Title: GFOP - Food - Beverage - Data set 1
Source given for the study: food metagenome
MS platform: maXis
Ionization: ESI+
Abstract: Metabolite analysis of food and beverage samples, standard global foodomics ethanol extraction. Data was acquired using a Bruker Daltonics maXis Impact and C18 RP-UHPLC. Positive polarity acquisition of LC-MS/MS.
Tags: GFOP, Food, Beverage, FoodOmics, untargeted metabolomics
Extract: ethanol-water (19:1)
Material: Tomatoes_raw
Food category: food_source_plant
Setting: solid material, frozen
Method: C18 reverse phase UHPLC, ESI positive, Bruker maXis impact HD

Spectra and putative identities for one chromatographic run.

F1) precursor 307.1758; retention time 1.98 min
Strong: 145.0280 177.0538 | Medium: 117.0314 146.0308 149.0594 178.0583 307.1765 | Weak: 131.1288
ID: Diagnostic: 177.0538 feruloyl acylium. Level 3: C15H22N4O3 | [M+H]+ | Feruloyl agmatine or isomer | COc1cc(C=CC(=O)NCCCCN=C(N)N)ccc1O

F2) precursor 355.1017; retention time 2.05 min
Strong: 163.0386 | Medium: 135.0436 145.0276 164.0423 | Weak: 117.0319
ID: Fragment formulas: 163.0386 C9H7O3+, 145.0276 C9H5O2+, 135.0436 C8H7O2+. Neutral formula C16H18O9 ([M+H]+); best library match Chlorogenic Acid, SMILES O=C(C=Cc1ccc(O)c(O)c1)OC1CC(O)(C(=O)O)CC(O)C1O. The isomer Cryptochlorogenic acid (O=C(C=Cc1ccc(O)c(O)c1)OC1C(O)CC(O)(C(=O)O)CC1O) fits about as well.

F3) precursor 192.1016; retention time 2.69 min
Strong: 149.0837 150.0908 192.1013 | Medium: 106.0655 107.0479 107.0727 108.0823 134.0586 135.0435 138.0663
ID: Peaks explained: 150.0908 C9H12NO+, 135.0435 C8H7O2+, 106.0655 C7H8N+. The ion is C11H14NO2+.

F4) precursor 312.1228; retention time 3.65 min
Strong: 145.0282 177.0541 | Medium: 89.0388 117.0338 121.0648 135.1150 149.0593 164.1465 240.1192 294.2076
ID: Fragment formulas: 177.0541 C10H9O3+, 145.0282 C9H5O2+, 117.0338 C8H5O+. The ion is C18H18NO4+.

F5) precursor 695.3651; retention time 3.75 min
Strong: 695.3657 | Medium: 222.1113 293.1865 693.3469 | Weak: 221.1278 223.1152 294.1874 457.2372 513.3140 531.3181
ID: Fragment formulas: 457.2372 C30H33O4+, 293.1865 C16H25N2O3+, 222.1113 C12H16NO3+. Ion C37H51N4O9+, likely [M+H]+ of C37H50N4O9; structure open.
Structure candidates for C37H50N4O9 [M+H]+, most likely first: NCCCN(CCCCN(CCCNC(=O)CCc1ccc(O)c(O)c1)C(=O)CCc1ccc(O)c(O)c1)C(=O)CCc1ccc(O)c(O)c1: 0.19; O=C(CCc1ccc(O)c(O)c1)NCCCNCCCCN(CCCNC(=O)CCc1ccc(O)c(O)c1)C(=O)CCc1ccc(O)c(O)c1 (in silico): 0.19; other: 0.62

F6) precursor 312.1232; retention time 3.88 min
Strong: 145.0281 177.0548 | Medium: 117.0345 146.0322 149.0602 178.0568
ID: Fragments: 177.0548 C10H9O3+, 145.0281 C9H5O2+. The ion is C18H18NO4+.

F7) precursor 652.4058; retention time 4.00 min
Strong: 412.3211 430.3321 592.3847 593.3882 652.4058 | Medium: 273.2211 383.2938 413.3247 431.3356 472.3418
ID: Assigned ions: 592.3847 C33H54NO8+, 430.3321 C27H44NO3+, 412.3211 C27H42NO2+. The ion is C35H58NO10+.

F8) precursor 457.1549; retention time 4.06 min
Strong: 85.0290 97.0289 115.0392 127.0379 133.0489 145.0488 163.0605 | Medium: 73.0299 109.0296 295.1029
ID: Assigned ions: 145.0488 C6H9O4+, 115.0392 C5H7O3+, 97.0289 C5H5O2+. The ion is C17H29O14+.

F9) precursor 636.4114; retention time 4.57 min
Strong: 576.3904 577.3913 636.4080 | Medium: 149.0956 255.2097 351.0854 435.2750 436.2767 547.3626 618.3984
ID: Fragment formulas: 576.3904 C33H54NO7+, 255.2097 C19H27+. Ion C35H58NO9+, likely [M+H]+ of C35H57NO9; structure open.
Structure candidates for C35H57NO9 [M+H]+, most likely first: CC(=O)OC1CC(C)CNC12OC1CC3C4CCC5CC(OC6OC(CO)C(O)C(O)C6O)CCC5(C)C4CCC3(C)C1C2C (in silico): 0.19; other: 0.81

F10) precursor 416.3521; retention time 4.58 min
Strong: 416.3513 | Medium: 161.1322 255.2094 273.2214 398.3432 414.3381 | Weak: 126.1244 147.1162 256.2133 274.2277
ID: Main product ions: 273.2214 C19H29O+, 161.1322 C12H17+. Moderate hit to Tomatidine, CC1CCC2(NC1)OC1CC3C4CCC5CC(O)CCC5(C)C4CCC3(C)C1C2C; C27H45NO2 as [M+H]+. The formula is firmer than the structure.

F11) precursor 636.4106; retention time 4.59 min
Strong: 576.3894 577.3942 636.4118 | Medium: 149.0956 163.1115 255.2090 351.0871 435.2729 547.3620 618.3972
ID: Assigned ions: 576.3894 C33H54NO7+, 547.3620 C32H51O7+, 435.2729 C25H39O6+, 255.2090 C19H27+, 163.1115 C11H15O+, 149.0956 C10H13O+. Ion C35H58NO9+, likely [M+H]+ of C35H57NO9; structure open.
Structure candidates for C35H57NO9 [M+H]+, most likely first: CC(=O)OC1CC(C)CNC12OC1CC3C4CCC5CC(OC6OC(CO)C(O)C(O)C6O)CCC5(C)C4CCC3(C)C1C2C (in silico): 0.19; other: 0.81

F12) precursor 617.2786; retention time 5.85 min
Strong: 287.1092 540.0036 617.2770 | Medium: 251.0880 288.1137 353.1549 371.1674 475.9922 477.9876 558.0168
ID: Main product ions: 371.1674 C16H28NaO8+, 353.1549 C16H26NaO7+, 287.1092 C11H20NaO7+, 251.0880 C11H16NaO5+. Ion C27H46NaO14+, likely [M+Na]+ of C27H46O14; structure open.

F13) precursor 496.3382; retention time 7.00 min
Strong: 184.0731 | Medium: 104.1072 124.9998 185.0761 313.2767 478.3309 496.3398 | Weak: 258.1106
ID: Fragment formulas: 478.3309 C24H49NO6P+, 258.1106 C8H21NO6P+, 184.0731 C5H15NO4P+, 124.9998 C2H6O4P+, 104.1072 C5H14NO+. LPC 16:0, C24H50NO7P, [M+H]+; lysophosphatidylcholine by its class-specific fragments.

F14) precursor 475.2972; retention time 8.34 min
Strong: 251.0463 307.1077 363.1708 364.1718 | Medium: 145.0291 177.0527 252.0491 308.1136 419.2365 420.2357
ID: Fragment formulas: 363.1708 C20H28O4P+, 307.1077 C16H20O4P+, 251.0463 C12H12O4P+. Ion C28H44O4P+, likely [M+H]+ of C28H43O4P; structure open.
Structure candidates for C28H43O4P [M+H]+, most likely first: bis(2,4-ditert-butylphenyl) hydrogen phosphate, CC(C)(C)c1ccc(OP(=O)(O)Oc2ccc(C(C)(C)C)cc2C(C)(C)C)c(C(C)(C)C)c1: 0.30; bis(2,6-ditert-butylphenyl) hydrogen phosphate, CC(C)(C)c1cccc(C(C)(C)C)c1OP(=O)(O)Oc1c(C(C)(C)C)cccc1C(C)(C)C: 0.07; CC(C)(C)CC(C)(C)c1ccc(OP(=O)(O)Oc2ccc(C(C)(C)CC(C)(C)C)cc2)cc1: 0.04; bis(3,5-ditert-butylphenyl) hydrogen phosphate, CC(C)(C)c1cc(OP(=O)(O)Oc2cc(C(C)(C)C)cc(C(C)(C)C)c2)cc(C(C)(C)C)c1: 0.03; other: 0.56

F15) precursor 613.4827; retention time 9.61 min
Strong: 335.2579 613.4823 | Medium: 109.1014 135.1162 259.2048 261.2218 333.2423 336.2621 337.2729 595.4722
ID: Peaks explained: 335.2579 C21H35O3+, 261.2218 C18H29O+. The ion is C39H65O5+.

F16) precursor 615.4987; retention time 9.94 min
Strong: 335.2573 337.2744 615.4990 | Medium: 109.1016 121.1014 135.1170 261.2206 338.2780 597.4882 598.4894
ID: Main product ions: 597.4882 C39H65O4+, 337.2744 C21H37O3+, 335.2573 C21H35O3+, 261.2206 C18H29O+. Best ion formula, uncertain: C39H67O5+.

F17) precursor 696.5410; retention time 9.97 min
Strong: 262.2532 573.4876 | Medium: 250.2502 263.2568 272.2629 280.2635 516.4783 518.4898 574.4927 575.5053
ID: Peaks explained: 575.5053 C37H67O4+, 573.4876 C37H65O4+, 262.2532 C18H32N+. Ion C40H74NO8+, likely [M+H]+ of C40H73NO8; structure open.

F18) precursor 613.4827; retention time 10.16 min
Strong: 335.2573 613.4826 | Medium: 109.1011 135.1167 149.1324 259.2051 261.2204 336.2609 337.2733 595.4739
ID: Main product ions: 595.4739 C39H63O4+, 335.2573 C21H35O3+, 261.2204 C18H29O+. The ion is C39H65O5+.

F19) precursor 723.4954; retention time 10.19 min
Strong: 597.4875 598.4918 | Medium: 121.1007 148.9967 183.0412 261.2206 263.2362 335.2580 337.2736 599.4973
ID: Peaks explained: 337.2736 C21H37O3+, 335.2580 C21H35O3+, 183.0412 C5H12O5P+. Ion C41H72O8P+, likely [M+H]+ of C41H71O8P; structure open.
Structure candidates for C41H71O8P [M+H]+, most likely first: CCC=CCC=CCC=CCCCCCCCC(=O)OC(COC(=O)CCCCCCCC=CCC=CCCCCC)COP(=O)(O)OCC: 0.30; other: 0.70

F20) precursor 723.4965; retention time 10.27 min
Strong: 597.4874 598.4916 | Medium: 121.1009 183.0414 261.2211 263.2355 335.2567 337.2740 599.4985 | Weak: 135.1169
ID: Main product ions: 337.2740 C21H37O3+, 335.2567 C21H35O3+, 261.2211 C18H29O+, 183.0414 C5H12O5P+. Ion C41H72O8P+, likely [M+H]+ of C41H71O8P; structure open.
Structure candidates for C41H71O8P [M+H]+, most likely first: CCC=CCC=CCC=CCCCCCCCC(=O)OC(COC(=O)CCCCCCCC=CCC=CCCCCC)COP(=O)(O)OCC: 0.30; other: 0.70

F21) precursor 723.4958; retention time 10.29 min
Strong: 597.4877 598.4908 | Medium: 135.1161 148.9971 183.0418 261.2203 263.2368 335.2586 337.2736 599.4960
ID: Main product ions: 597.4877 C39H65O4+, 335.2586 C21H35O3+, 183.0418 C5H12O5P+. Ion C41H72O8P+, likely [M+H]+ of C41H71O8P; structure open.
Structure candidates for C41H71O8P [M+H]+, most likely first: CCC=CCC=CCC=CCCCCCCCC(=O)OC(COC(=O)CCCCCCCC=CCC=CCCCCC)COP(=O)(O)OCC: 0.30; other: 0.70

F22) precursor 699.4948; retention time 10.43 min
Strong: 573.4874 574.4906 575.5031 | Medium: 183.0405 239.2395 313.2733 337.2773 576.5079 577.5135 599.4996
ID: CCC=CCC=CCC=CCCCCCCCC(=O)OC(COC(=O)CCCCCCCCCCCCCCC)COP(=O)(O)OCC or a close isomer (C39H71O8P, [M+H]+).
Structure candidates for C39H71O8P [M+H]+, most likely first: CCC=CCC=CCC=CCCCCCCCC(=O)OC(COC(=O)CCCCCCCCCCCCCCC)COP(=O)(O)OCC: 0.40; other: 0.60

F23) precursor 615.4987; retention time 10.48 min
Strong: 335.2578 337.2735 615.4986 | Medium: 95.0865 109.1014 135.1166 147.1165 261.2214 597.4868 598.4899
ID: Main product ions: 337.2735 C21H37O3+, 335.2578 C21H35O3+. The ion is C39H67O5+. Likely class: Glycerolipids.

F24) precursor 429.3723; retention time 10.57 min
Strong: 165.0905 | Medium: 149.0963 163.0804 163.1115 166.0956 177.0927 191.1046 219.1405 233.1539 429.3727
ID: The ion is C29H49O2+.
Structure candidates for C29H48O2 [M+H]+, most likely first: Cc1c(C)c2c(c(C)c1O)CCC(C)(C=CCC(C)CCCC(C)CCCC(C)C)O2: 0.26; other: 0.74

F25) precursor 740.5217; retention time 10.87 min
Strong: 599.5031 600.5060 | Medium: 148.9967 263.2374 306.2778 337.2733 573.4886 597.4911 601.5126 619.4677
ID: Main product ions: 599.5031 C39H67O4+, 573.4886 C37H65O4+, 337.2733 C21H37O3+, 263.2374 C18H31O+. Lipid: PE 36:4 (C41H74NO8P, [M+H]+).

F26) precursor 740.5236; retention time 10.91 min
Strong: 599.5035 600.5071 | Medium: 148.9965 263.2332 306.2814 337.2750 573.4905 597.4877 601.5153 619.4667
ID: Peaks explained: 619.4667 C34H68O7P+, 601.5153 C39H69O4+, 599.5035 C39H67O4+, 597.4877 C39H65O4+. Fragments are those of a phosphatidylethanolamine. Mass fits PE 36:4, C41H74NO8P, as [M+H]+.

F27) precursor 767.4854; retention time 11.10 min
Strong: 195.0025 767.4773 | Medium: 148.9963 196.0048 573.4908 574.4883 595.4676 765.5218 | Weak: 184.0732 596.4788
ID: Fragments: 195.0025 C3H9NaO6P+, 148.9963 C2H7NaO4P+. Ion C40H73NaO10P+, likely [M+Na]+ of C40H73O10P; structure open. Likely class: Glycerophospholipids.

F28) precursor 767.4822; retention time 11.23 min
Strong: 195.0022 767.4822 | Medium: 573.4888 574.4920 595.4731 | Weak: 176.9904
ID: Ion C40H73NaO10P+, likely [M+Na]+ of C40H73O10P; structure open.

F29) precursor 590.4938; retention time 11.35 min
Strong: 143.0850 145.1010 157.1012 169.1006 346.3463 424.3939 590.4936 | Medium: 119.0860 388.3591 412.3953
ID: Assigned ions: 424.3939 C30H50N+, 346.3463 C24H44N+, 145.1010 C11H13+. The ion is best explained as C40H64NO2+.

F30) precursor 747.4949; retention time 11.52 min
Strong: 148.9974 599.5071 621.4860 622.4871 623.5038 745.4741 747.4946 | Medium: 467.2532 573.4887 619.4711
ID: Peaks explained: 573.4887 C37H65O4+, 148.9974 C2H7NaO4P+. Ion C41H73NaO8P+, likely [M+Na]+ of C41H73O8P; structure open.
Structure candidates for C41H73O8P [M+Na]+, most likely first: CCCCCC=CCC=CCCCCCCCC(=O)OCC(COP(=O)(O)OCC)OC(=O)CCCCCCCC=CCC=CCCCCC: 0.30; CCCC=CCC=CCCCCCCCC(=O)OCC(COP(=O)(O)OCC)OC(=O)CCCCCCCCCC=CCC=CCCCCC: 0.07; CCCCC=CCC=CCCCCCCCC(=O)OCC(COP(=O)(O)OCC)OC(=O)CCCCCCCC=CCC=CCCCCCC: 0.03; other: 0.60
